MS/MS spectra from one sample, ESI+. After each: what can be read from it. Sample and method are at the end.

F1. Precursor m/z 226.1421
strong (>30%): 152.071 [C8H10NO2+ (C4H10O lost)] 110.060 [C6H8NO+ (C6H12O2 lost)] 73.065 [C4H9O+ (C8H11NO2 lost)] 168.103 [C9H14NO2+ (C3H6O lost)] 82.065 [C5H8N+ (C7H12O3 lost)] 170.081 [C8H12NO3+ (C4H8 lost)] 124.076 [C7H10NO+ (C5H10O2 lost)]
medium (5-30%): 226.146 [C12H20NO3+ (precursor)] 83.049 [C5H7O+ (C7H13NO2 lost)] 55.054 [C4H7+ (C8H13NO3 lost)] 98.097 [C6H12N+ (C6H8O3 lost)] 126.092 [C7H12NO+ (C5H8O2 lost)] 109.065 [C7H9O+ (C5H11NO2 lost)] 110.097 [C7H12N+ (C5H8O3 lost)]
What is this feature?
C12H20NO3+; most likely C12H19NO3 as [M+H]+. No structure assigned. Estimated probability 0.84. It comes off at 683 s.

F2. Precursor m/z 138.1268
strong (>30%): 121.102 [C9H13+ (NH3 lost)] 138.128 [C9H16N+ (precursor)] 98.984 105.070 96.081 [C6H10N+ (C3H6 lost)] 93.070 [C7H9+ (C2H7N lost)]
medium (5-30%): 79.054 [C6H7+ (C3H9N lost)] 81.070 [C6H9+ (C3H7N lost)] 82.065 [C5H8N+ (C4H8 lost)] 80.974 122.101 55.054 [C4H7+ (C5H9N lost)] 77.039 56.964
What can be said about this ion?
C9H16N+; most likely C9H15N as [M+H]+. No structure assigned. Estimated probability 0.92. It comes off at 693 s.

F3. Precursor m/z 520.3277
strong (>30%): 89.060 [C4H9O2+ from *CCOCCO] 133.086 [C6H13O3+ from *CCOCCOCCO]
medium (5-30%): 177.112 [C8H17O4+ from *CCOCCOCCOCCO] 87.044 [C4H7O2+] 134.088 73.065 [C4H9O+] 222.143 90.063 131.071 [C6H11O3+]
weak (<5%): 503.301 260.066 372.888 520.332 [C22H50NO12+ (precursor)] 84.079
Annotation?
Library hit: undecaethylene glycol; C22H46O12; [M+NH4]+; OCCOCCOCCOCCOCCOCCOCCOCCOCCOCCOCCO. Class: Organic oxygen compounds > Organooxygen compounds. It comes off at 696 s.

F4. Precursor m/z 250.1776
strong (>30%): 150.128 [C10H16N+ (C5H8O2 lost)] 250.180 [C15H24NO2+ (precursor)] 152.108 [C9H14NO+ (C6H10O lost)] 149.121 194.118 [C11H16NO2+ (C4H8 lost)] 192.139 [C12H18NO+ (C3H6O lost)] 232.171
medium (5-30%): 59.049 [C3H7O+ (C12H17NO lost)] 73.065 [C4H9O+ (C11H15NO lost)] 124.075 [C7H10NO+ (C8H14O lost)] 177.115 [C11H15NO+•] 166.123 [C10H16NO+ (C5H8O lost)] 164.145 69.070 [C5H9+ (C10H15NO2 lost)]
What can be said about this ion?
The ion is C15H24NO2+. Estimated probability 0.92. It comes off at 696 s.

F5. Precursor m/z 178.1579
strong (>30%): 178.159 [C12H20N+ (precursor)] 122.097 [C8H12N+ (C4H8 lost)]
medium (5-30%): 119.086 [C9H11+ (C3H9N lost)] 56.964 82.065 [C5H8N+ (C7H12 lost)] 58.065 [C3H8N+ (C9H12 lost)] 98.984 105.070 [C8H9+ (C4H11N lost)] 55.054 [C4H7+ (C8H13N lost)] 121.101 [C9H13+ (C3H7N lost)] 162.129 [C11H16N+ (CH4 lost)] 133.101 [C10H13+ (C2H7N lost)] 140.069 93.070 [C7H9+ (C5H11N lost)]
Which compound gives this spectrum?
C12H20N+; most likely C12H19N as [M+H]+. No structure assigned. Estimated probability 0.91. It comes off at 706 s.

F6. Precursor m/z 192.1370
strong (>30%): 164.143 [C11H18N+ (CO lost)] 192.139 [C12H18NO+ (precursor)] 108.082 [C7H10N+ (C5H8O lost)] 149.120 [C10H15N+•]
medium (5-30%): 72.937 122.097 [C8H12N+ (C4H6O lost)] 177.115 [C11H15NO+•] 107.086 [C8H11+ (C4H7NO lost)] 105.070 [C8H9+ (C4H9NO lost)] 96.081 [C6H10N+ (C6H8O lost)] 165.148 58.064 [C3H8N+ (C9H10O lost)] 135.043 113.963
Which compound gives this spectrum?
C12H18NO+; most likely C12H17NO as [M+H]+. No structure assigned. Estimated probability 0.84. It comes off at 708 s.

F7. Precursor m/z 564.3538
strong (>30%): 89.060 [C4H9O2+] 133.086 [C6H13O3+]
medium (5-30%): 177.112 [C8H17O4+] 87.044 [C4H7O2+] 175.097 [C8H15O4+] 173.079 547.338 327.197 120.080
weak (<5%): 134.097 139.075 350.178 176.096 90.065
What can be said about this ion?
Level 3: C24H50O13 | [M+NH4]+ | dodecaethylene glycol or isomer | OCCOCCOCCOCCOCCOCCOCCOCCOCCOCCOCCOCCO. (Organic oxygen compounds / Organooxygen compounds). It comes off at 711 s.

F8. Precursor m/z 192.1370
strong (>30%): 164.144 [C11H18N+ (CO lost)] 149.120 [C10H15N+•]
medium (5-30%): 165.148 192.139 [C12H18NO+ (precursor)] 122.097 [C8H12N+ (C4H6O lost)] 108.081 [C7H10N+ (C5H8O lost)] 177.116 [C11H15NO+•] 107.086 [C8H11+ (C4H7NO lost)] 113.964 58.065 [C3H8N+ (C9H10O lost)] 96.081 [C6H10N+ (C6H8O lost)] 147.118 72.937 138.091 [C8H12NO+ (C4H6 lost)]
Which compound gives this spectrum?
C12H18NO+; most likely C12H17NO as [M+H]+. No structure assigned. Estimated probability 0.83. It comes off at 714 s.

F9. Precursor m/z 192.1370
strong (>30%): 164.143 [C11H18N+ (CO lost)]
medium (5-30%): 122.097 [C8H12N+ (C4H6O lost)] 108.081 [C7H10N+ (C5H8O lost)] 149.120 [C10H15N+•] 192.139 [C12H18NO+ (precursor)] 107.085 [C8H11+ (C4H7NO lost)] 165.147 72.937 58.065 [C3H8N+ (C9H10O lost)] 177.115 109.088 113.964 119.086 [C9H11+ (C3H7NO lost)] 152.106 [C9H14NO+ (C3H4 lost)]
Annotation?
C12H18NO+; most likely C12H17NO as [M+H]+. No structure assigned. Estimated probability 0.83. It comes off at 716 s.

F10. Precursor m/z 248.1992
strong (>30%): 190.160 [C13H20N+ (C3H6O lost)]
medium (5-30%): 248.202 [C16H26NO+ (precursor)] 191.163 59.049 [C3H7O+ (C13H19N lost)]
weak (<5%): 134.097 173.133 150.128 192.139 131.086 98.096
Best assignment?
The ion is C16H26NO+. Estimated probability 0.98. It comes off at 719 s.

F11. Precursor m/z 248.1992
strong (>30%): 190.160 [C13H20N+ (C3H6O lost)]
medium (5-30%): 248.201 [C16H26NO+ (precursor)] 191.163 59.049 [C3H7O+ (C13H19N lost)]
weak (<5%): 173.132 150.128 98.096 192.139 131.086 158.109 134.096 193.141 174.130 84.959
What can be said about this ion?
The ion is C16H26NO+. Estimated probability 0.98. It comes off at 721 s.

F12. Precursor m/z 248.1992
strong (>30%): 190.160 [C13H20N+ (C3H6O lost)]
medium (5-30%): 191.163 248.202 [C16H26NO+ (precursor)] 59.049 [C3H7O+ (C13H19N lost)]
weak (<5%): 231.186 150.127 148.111 192.139 176.132 174.128 232.187 98.096 173.133 166.124
Which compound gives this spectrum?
The ion is C16H26NO+. Estimated probability 0.98. It comes off at 726 s.

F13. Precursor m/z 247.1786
strong (>30%): 247.181 [C15H23N2O+ (precursor)] 162.128 [C11H16N+ (C4H7NO lost)] 190.160 [C13H20N+ (C2H3NO lost)] 190.123 [C12H16NO+ (C3H7N lost)] 191.120
medium (5-30%): 58.065 [C3H8N+ (C12H15NO lost)] 121.102 [C9H13+ (C6H10N2O lost)] 150.128 [C10H16N+ (C5H7NO lost)] 230.154 [C15H20NO+ (NH3 lost)] 219.185 [C14H23N2+ (CO lost)] 204.162 [C13H20N2+•] 232.161 191.163 172.115
What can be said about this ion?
C15H23N2O+; most likely C15H22N2O as [M+H]+. No structure assigned. Estimated probability 0.84. It comes off at 736 s.

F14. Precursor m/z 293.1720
strong (>30%): 293.174 [C17H25O4+ (precursor)] 73.065 [C4H9O+] 57.070 [C4H9+] 209.118 [C12H17O3+ (C5H8O lost)] 181.049 [C9H9O4+ (C8H16 lost)] 237.112 [C13H17O4+ (C4H8 lost)]
medium (5-30%): 191.155 190.122 191.107 [C12H15O2+ (C5H10O2 lost)] 111.045 [C6H7O2+ (C11H18O2 lost)] 195.101 [C11H15O3+ (C6H10O lost)] 192.158 153.056 [C8H9O3+ (C9H16O lost)] 182.050
Annotation?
The ion is C17H25O4+. Estimated probability 0.95. It comes off at 739 s.

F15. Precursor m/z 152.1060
strong (>30%): 137.084 [C8H11NO+•] 135.081 [C9H11O+ (NH3 lost)]
medium (5-30%): 152.108 [C9H14NO+ (precursor)] 108.081 [C7H10N+ (C2H4O lost)] 136.078 91.055 [C7H7+ (C2H7NO lost)] 138.087 107.086 [C8H11+ (CH3NO lost)] 79.054 [C6H7+ (C3H7NO lost)] 122.060 [C7H8NO+ (C2H6 lost)]
weak (<5%): 105.070 94.065 134.096 109.088
What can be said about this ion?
C9H14NO+; most likely C9H13NO as [M+H]+. No structure assigned. Estimated probability 0.98. It comes off at 749 s.

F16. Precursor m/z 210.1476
strong (>30%): 177.115 [C11H15NO+•] 162.092 [C10H12NO+ (C2H8O lost)] 192.139 [C12H18NO+ (H2O lost)] 137.084 [C8H11NO+•] 210.150 [C12H20NO2+ (precursor)] 59.049 [C3H7O+ (C9H13NO lost)] 152.108 [C9H14NO+ (C3H6O lost)]
medium (5-30%): 111.081 [C7H11O+ (C5H9NO lost)] 165.128 [C11H17O+ (CH3NO lost)] 150.128 [C10H16N+ (C2H4O2 lost)] 107.086 [C8H11+ (C4H9NO2 lost)] 123.116 136.078 93.070 [C7H9+ (C5H11NO2 lost)]
Which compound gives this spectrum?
C12H20NO2+; most likely C12H19NO2 as [M+H]+. No structure assigned. Estimated probability 0.95. It comes off at 754 s.

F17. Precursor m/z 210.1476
strong (>30%): 177.115 [C11H15NO+•] 137.083 [C8H11NO+•] 192.139 [C12H18NO+ (H2O lost)] 162.092 [C10H12NO+ (C2H8O lost)] 152.108 [C9H14NO+ (C3H6O lost)] 59.049 [C3H7O+ (C9H13NO lost)] 210.149 [C12H20NO2+ (precursor)] 111.081 [C7H11O+ (C5H9NO lost)]
medium (5-30%): 107.085 [C8H11+ (C4H9NO2 lost)] 123.117 [C9H15+ (C3H5NO2 lost)] 109.100 147.118 150.128 [C10H16N+ (C2H4O2 lost)] 124.112 [C8H14N+ (C4H6O2 lost)]
Which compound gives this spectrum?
C12H20NO2+; most likely C12H19NO2 as [M+H]+. No structure assigned. Estimated probability 0.95. It comes off at 757 s.

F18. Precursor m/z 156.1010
strong (>30%): 84.044 [C4H6NO+ (C4H8O lost)] 95.086 [C7H11+ (CH3NO2 lost)] 67.054 [C5H7+ (C3H7NO2 lost)] 56.964 55.054 [C4H7+ (C4H7NO2 lost)] 56.049 [C3H6N+ (C5H8O2 lost)]
medium (5-30%): 60.044 [C2H6NO+ (C6H8O lost)] 80.062 116.058 68.056 145.088 85.048 110.100 69.069 [C5H9+ (C3H5NO2 lost)]
Best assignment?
The ion is C8H14NO2+. Estimated probability 0.99. It comes off at 757 s.

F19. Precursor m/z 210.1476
strong (>30%): 177.115 [C11H15NO+•] 162.092 [C10H12NO+ (C2H8O lost)] 192.139 [C12H18NO+ (H2O lost)] 137.083 [C8H11NO+•] 152.107 [C9H14NO+ (C3H6O lost)] 210.149 [C12H20NO2+ (precursor)] 59.049 [C3H7O+ (C9H13NO lost)] 111.081 [C7H11O+ (C5H9NO lost)] 107.086 [C8H11+ (C4H9NO2 lost)]
medium (5-30%): 150.128 [C10H16N+ (C2H4O2 lost)] 147.117 [C11H15+ (CH5NO2 lost)] 151.112 [C10H15O+ (C2H5NO lost)] 165.127 [C11H17O+ (CH3NO lost)] 178.119
Annotation?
C12H20NO2+; most likely C12H19NO2 as [M+H]+. No structure assigned. Estimated probability 0.95. It comes off at 759 s.

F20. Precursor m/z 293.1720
strong (>30%): 293.174 [C17H25O4+ (precursor)] 57.069 [C4H9+] 209.118 [C12H17O3+ (C5H8O lost)] 237.113 [C13H17O4+ (C4H8 lost)]
medium (5-30%): 181.050 [C9H9O4+ (C8H16 lost)] 153.055 [C8H9O3+ (C9H16O lost)] 111.043 [C6H7O2+ (C11H18O2 lost)] 191.106 195.102 [C11H15O3+ (C6H10O lost)] 111.081 [C7H11O+ (C10H14O3 lost)] 214.920 166.128 209.094 115.077
What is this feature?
The ion is C17H25O4+. Estimated probability 0.98. It comes off at 770 s.

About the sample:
Source: Streptomyces sp.
Preparation in this study: Extracts of broth and mycelium from cultures in medium A and GYM, some with XAD resin; Agilent 6550 Q-TOF LC-MS; data converted to mzXML.
Material: mycelium
Strain: CBMAI 2043
Title: Endophytic Streptomyces sp. CBMAI 2043
Repository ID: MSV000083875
